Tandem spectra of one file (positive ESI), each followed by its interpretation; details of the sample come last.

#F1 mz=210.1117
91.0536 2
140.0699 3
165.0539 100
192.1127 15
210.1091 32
The ion is C11H16NO3+. Confidence 0.92. Retention 0.7 min.

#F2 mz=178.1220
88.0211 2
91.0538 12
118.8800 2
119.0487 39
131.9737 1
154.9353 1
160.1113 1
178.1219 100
The ion is C11H16NO+. Confidence 1.00. Retention 0.7 min.
Candidates for C11H16NO [M]+, with the chance of each: trimethyl(phenacyl)azanium, C[N+](C)(C)CC(=O)c1ccccc1, p=0.48 | not listed, p=0.52

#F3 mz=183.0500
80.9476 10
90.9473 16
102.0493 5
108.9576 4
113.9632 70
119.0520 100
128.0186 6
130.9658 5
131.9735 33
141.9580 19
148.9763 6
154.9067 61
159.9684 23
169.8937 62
Unknown. Retention 0.7 min.

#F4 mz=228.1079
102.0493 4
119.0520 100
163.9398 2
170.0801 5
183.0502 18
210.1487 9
No annotation. Retention 0.9 min.

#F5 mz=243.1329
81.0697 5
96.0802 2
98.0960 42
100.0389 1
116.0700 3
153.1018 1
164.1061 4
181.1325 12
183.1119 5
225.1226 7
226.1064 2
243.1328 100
The ion is C11H19N2O4+. Confidence 1.00. Retention 0.9 min.

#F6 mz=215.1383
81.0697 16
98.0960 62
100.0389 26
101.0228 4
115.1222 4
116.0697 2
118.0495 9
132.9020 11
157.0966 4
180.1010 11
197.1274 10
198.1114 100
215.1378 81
Fragments: 198.1114 C10H16NO3+, 98.0960 C6H12N+. C10H19N2O3+; most likely C10H18N2O3 as [M+H]+. No structure assigned. Confidence 0.98. Retention 0.9 min.

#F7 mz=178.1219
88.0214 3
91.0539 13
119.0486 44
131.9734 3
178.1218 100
The ion is C11H16NO+. Confidence 1.00. Retention 1.0 min.
Candidates for C11H16NO [M]+, with the chance of each: trimethyl(phenacyl)azanium, C[N+](C)(C)CC(=O)c1ccccc1, p=0.15 | (2-formylphenyl)methyl-trimethylazanium, C[N+](C)(C)Cc1ccccc1C=O, p=0.05 | not listed, p=0.80

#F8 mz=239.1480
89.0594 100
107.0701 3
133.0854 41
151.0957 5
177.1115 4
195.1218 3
Assigned ions: 151.0957 C6H15O4+, 133.0854 C6H13O3+, 89.0594 C4H9O2+. The ion is C10H23O6+. Likely class: Organooxygen compounds. Possibly formed in the source. Confidence 1.00. Retention 2.1 min.

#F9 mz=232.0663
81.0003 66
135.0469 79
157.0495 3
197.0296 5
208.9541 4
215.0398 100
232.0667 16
Main product ions: 215.0398 C6H15O4S2+, 197.0296 C6H13O3S2+, 135.0469 C5H11O2S+, 81.0003 CH5O2S+. C6H18NO4S2+; most likely C6H14O4S2 as [M+NH4]+. No structure assigned. Likely class: Sulfonyls. Confidence 0.98. Retention 2.1 min.
Candidates for C6H14O4S2 [M+NH4]+, with the chance of each: 1,4-bis(methylsulfonyl)butane, CS(=O)(=O)CCCCS(C)(=O)=O, p=0.19 | 2,3-bis(methylsulfonyl)butane, CC(C(C)S(C)(=O)=O)S(C)(=O)=O, p=0.11 | not listed, p=0.70

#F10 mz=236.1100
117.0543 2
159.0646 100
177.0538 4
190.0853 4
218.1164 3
Unknown. Retention 2.3 min.

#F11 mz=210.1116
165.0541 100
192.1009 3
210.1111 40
The ion is C11H16NO3+. Confidence 1.00. Retention 2.3 min.

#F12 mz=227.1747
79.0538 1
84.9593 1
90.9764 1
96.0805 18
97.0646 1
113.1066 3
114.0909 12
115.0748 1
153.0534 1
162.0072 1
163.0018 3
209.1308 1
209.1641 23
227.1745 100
The ion is C12H23N2O2+. Confidence 1.00. Retention 2.4 min.

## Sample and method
Source given for the study: environmental samples
Mass spectrometer: Q Exactive
Material: soil dissolved organic matter
Setting: Amazon rain-forest soil
Extract: solid phase extraction (PPL), methanol
Method: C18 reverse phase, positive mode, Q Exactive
Study: Soil DOM
Tags: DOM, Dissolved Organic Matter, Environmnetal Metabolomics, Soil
